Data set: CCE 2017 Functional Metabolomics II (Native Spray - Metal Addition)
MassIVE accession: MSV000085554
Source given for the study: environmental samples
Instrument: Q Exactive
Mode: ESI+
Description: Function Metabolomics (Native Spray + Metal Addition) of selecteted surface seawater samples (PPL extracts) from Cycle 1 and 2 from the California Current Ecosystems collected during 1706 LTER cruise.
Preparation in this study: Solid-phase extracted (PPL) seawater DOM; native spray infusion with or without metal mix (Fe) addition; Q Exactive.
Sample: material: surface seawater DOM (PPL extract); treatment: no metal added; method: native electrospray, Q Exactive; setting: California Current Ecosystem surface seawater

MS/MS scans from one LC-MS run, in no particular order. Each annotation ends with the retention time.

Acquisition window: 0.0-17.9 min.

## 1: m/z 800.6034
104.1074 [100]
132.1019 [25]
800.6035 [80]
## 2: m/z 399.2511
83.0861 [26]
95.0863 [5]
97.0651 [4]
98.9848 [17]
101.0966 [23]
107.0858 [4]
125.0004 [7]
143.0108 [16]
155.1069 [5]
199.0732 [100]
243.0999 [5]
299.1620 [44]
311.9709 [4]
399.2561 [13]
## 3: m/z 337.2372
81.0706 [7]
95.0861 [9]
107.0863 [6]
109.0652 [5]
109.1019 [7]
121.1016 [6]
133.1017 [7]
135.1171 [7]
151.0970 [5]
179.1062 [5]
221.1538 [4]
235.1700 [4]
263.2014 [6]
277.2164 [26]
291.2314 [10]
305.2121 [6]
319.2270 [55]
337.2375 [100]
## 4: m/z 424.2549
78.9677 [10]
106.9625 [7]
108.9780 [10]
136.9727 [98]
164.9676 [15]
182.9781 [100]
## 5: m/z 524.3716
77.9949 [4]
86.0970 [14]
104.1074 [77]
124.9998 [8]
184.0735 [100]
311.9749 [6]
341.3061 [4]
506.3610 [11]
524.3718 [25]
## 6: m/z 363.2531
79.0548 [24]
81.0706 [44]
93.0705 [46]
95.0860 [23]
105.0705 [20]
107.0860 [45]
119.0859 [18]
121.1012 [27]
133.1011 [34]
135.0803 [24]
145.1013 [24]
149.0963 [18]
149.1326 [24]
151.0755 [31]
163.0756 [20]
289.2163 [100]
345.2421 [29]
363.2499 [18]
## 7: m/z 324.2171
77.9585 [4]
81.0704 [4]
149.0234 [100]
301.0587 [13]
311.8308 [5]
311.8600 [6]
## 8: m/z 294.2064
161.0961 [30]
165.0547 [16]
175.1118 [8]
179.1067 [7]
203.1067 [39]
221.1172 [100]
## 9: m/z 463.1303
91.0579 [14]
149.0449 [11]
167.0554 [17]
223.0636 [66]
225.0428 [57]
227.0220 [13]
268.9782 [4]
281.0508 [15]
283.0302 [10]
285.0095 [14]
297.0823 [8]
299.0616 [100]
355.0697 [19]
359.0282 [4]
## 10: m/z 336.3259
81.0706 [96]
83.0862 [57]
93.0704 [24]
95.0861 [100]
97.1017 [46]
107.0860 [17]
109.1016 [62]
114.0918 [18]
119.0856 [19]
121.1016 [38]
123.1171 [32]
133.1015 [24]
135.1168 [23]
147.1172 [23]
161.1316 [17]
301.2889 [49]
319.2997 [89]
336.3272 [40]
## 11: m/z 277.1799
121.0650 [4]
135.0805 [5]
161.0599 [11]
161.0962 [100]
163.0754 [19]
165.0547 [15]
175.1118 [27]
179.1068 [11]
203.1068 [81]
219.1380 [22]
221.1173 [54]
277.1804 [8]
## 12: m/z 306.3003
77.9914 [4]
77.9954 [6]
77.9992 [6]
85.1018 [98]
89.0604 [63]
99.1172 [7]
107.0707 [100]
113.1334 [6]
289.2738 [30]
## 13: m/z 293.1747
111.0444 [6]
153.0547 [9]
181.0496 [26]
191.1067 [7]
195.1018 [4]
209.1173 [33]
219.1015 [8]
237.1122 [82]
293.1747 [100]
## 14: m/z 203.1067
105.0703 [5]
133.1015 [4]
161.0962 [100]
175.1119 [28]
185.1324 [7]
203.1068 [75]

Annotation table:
1 (800.6034): Best ion formula, uncertain: C48H82NO8+. RT = 13.2 min.
Fragment ions: 800.6035 = C48H82NO8+ precursor; 132.1019 = C6H14NO2+; 104.1074 = C5H14NO+
2 (399.2511): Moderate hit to Tri(butoxyethyl)phosphate, C(CC)COCCOP(=O)(OCCOCCCC)OCCOCCCC; C18H39O7P as [M+H]+. The formula is firmer than the structure. Belongs to Organic acids and derivatives > Organic phosphoric acids and derivatives. RT = 12.3 min.
Fragment ions: 399.2561 = C18H40O7P+ precursor; 299.1620 = C12H28O6P+ loss of C6H12O; 243.0999 = C8H20O6P+ loss of C10H20O; 199.0732 = C6H16O5P+; 143.0108 = C2H8O5P+; 125.0004 = C2H6O4P+; 101.0966 = C6H13O+; 98.9848 = H4O4P+; 83.0861 = C6H11+
3 (337.2372): The ion is C20H33O4+. Estimated probability 1.00. RT = 12.5 min.
Fragment ions: 337.2375 = C20H33O4+ precursor; 319.2270 = C20H31O3+ loss of H2O; 305.2121 = C19H29O3+ loss of CH4O; 277.2164 = C18H29O2+ loss of C2H4O2; 263.2014 = C17H27O2+ loss of C3H6O2; 235.1700 = C15H23O2+ loss of C5H10O2; 221.1538 = C14H21O2+ loss of C6H12O2; 151.0970 = C6H15O4+ loss of C14H18; 135.1171 = C10H15+; 133.1017 = C10H13+; 109.1019 = C8H13+; 109.0652 = C7H9O+; 107.0863 = C8H11+; 95.0861 = C7H11+; 81.0706 = C6H9+
4 (424.2549): Ion C20H42NO4S2+, likely [M+NH4]+ of C20H38O4S2; structure open. RT = 13.6 min.
Ranked candidates for C20H38O4S2 [M+NH4]+: CCCCC(CC)COC(=O)CSSCC(=O)OCC(CC)CCCC 0.21; CC(C)CCCCCOC(=O)CSSCC(=O)OCCCCCC(C)C 0.07; octyl 2-[(2-octoxy-2-oxoethyl)disulfanyl]acetate, CCCCCCCCOC(=O)CSSCC(=O)OCCCCCCCC 0.04; CCCCCC(CC)OC(=O)CSSCC(=O)OC(CC)CCCCC 0.04; something else 0.64
Fragment ions: 182.9781 = C4H7O4S2+; 164.9676 = C4H5O3S2+; 136.9727 = C3H5O2S2+; 108.9780 = C2H5OS2+; 106.9625 = C2H3OS2+; 78.9677 = CH3S2+
5 (524.3716): Fragments are those of a lysophosphatidylcholine. Mass fits LPC 18:0, C26H54NO7P, as [M+H]+. RT = 12.6 min.
Fragment ions: 524.3718 = C26H55NO7P+ precursor; 506.3610 = C26H53NO6P+ loss of H2O; 341.3061 = C21H41O3+ loss of C5H14NO4P; 184.0735 = C5H15NO4P+; 124.9998 = C2H6O4P+; 104.1074 = C5H14NO+; 86.0970 = C5H12N+
6 (363.2531): Ion C22H35O4+, likely [M+H]+ of C22H34O4; structure open. Estimated probability 0.84. RT = 12.7 min.
Fragment ions: 289.2163 = C19H29O2+ loss of C3H6O2; 163.0756 = C10H11O2+; 151.0755 = C9H11O2+; 149.1326 = C11H17+; 149.0963 = C10H13O+; 145.1013 = C11H13+; 135.0803 = C9H11O+; 133.1011 = C10H13+; 119.0859 = C9H11+; 107.0860 = C8H11+; 105.0705 = C8H9+; 95.0860 = C7H11+; 93.0705 = C7H9+; 81.0706 = C6H9+; 79.0548 = C6H7+
7 (324.2171): The ion is C18H30NO4+. Likely class: Benzene and substituted derivatives. RT = 12.4 min.
Fragment ions: 149.0234 = C8H5O3+ loss of C10H25NO; 81.0704 = C6H9+
8 (294.2064): The ion is C17H28NO3+. Likely class: Benzene and substituted derivatives. Estimated probability 1.00. RT = 12.3 min.
Fragment ions: 221.1172 = C13H17O3+ loss of C4H11N; 179.1067 = C11H15O2+ loss of C6H13NO; 175.1118 = C12H15O+ loss of C5H13NO2; 165.0547 = C9H9O3+ loss of C8H19N; 161.0961 = C11H13O+ loss of C6H15NO2
9 (463.1303): [M+H-2H2O]+ of C23H25F3N2O5S; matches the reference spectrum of O=S(=O)(c1cccc2c1CC(C(=O)O)C2)N1C(C)CN(c2ccc(OC(F)(F)F)cc2)CC1C. RT = 12.8 min.
Fragment ions: 355.0697 = C19H10F3N2O2+ loss of C4H12OS; 299.0616 = C16H13NO3S+•; 297.0823 = C20H10FN2+ loss of C3H12F2O3S; 281.0508 = C16H11NO2S+•; 227.0220 = C10H7F2NOS+•; 91.0579 = C4H11S+
10 (336.3259): Ion C22H42NO+, likely [M+H]+ of C22H41NO; structure open. Estimated probability 0.95. RT = 12.8 min.
Fragment ions: 336.3272 = C22H42NO+ precursor; 319.2997 = C22H39O+ loss of NH3; 301.2889 = C22H37+ loss of H2O + NH3; 147.1172 = C11H15+ loss of C11H27NO; 135.1168 = C10H15+; 133.1015 = C10H13+; 123.1171 = C9H15+; 119.0856 = C9H11+; 114.0918 = C6H12NO+; 109.1016 = C8H13+; 107.0860 = C8H11+; 97.1017 = C7H13+; 95.0861 = C7H11+; 93.0704 = C7H9+; 83.0862 = C6H11+; 81.0706 = C6H9+
11 (277.1799): The ion is C17H25O3+. RT = 12.2 min.
Fragment ions: 277.1804 = C17H25O3+ precursor; 221.1173 = C13H17O3+ loss of C4H8; 219.1380 = C14H19O2+ loss of C3H6O; 203.1068 = C13H15O2+ loss of C4H10O; 179.1068 = C11H15O2+ loss of C6H10O; 175.1118 = C12H15O+ loss of C5H10O2; 165.0547 = C9H9O3+ loss of C8H16; 163.0754 = C10H11O2+ loss of C7H14O; 161.0962 = C11H13O+ loss of C6H12O2; 161.0599 = C10H9O2+ loss of C7H16O; 135.0805 = C9H11O+ loss of C8H14O2; 121.0650 = C8H9O+ loss of C9H16O2
12 (306.3003): Ion C17H40NO3+, likely [M+NH4]+ of C17H36O3; structure open. Likely class: Organooxygen compounds. RT = 12.7 min.
Ranked candidates for C17H36O3 [M+NH4]+: 2-(2-tridecoxyethoxy)ethanol, CCCCCCCCCCCCCOCCOCCO 0.16; 2-[2-(11-methyldodecoxy)ethoxy]ethanol, CC(C)CCCCCCCCCCOCCOCCO 0.08; CCC(C)CCCCCCCCCOCCOCCO (in silico) 0.03; something else 0.73
Fragment ions: 289.2738 = C17H37O3+ loss of NH3; 113.1334 = C8H17+ loss of C9H23NO3; 107.0707 = C4H11O3+ loss of C13H29N; 99.1172 = C7H15+; 85.1018 = C6H13+
13 (293.1747): The ion is C17H25O4+. RT = 12.3 min.
Fragment ions: 293.1747 = C17H25O4+ precursor; 237.1122 = C13H17O4+ loss of C4H8; 219.1015 = C13H15O3+ loss of C4H10O; 209.1173 = C12H17O3+ loss of C5H8O; 195.1018 = C11H15O3+ loss of C6H10O; 191.1067 = C12H15O2+ loss of C5H10O2; 181.0496 = C9H9O4+ loss of C8H16; 153.0547 = C8H9O3+ loss of C9H16O; 111.0444 = C6H7O2+ loss of C11H18O2
14 (203.1067): The ion is C13H15O2+. RT = 12.2 min.
Fragment ions: 203.1068 = C13H15O2+ precursor; 175.1119 = C12H15O+ loss of CO; 161.0962 = C11H13O+ loss of C2H2O; 133.1015 = C10H13+ loss of C3H2O2; 105.0703 = C8H9+ loss of C5H6O2
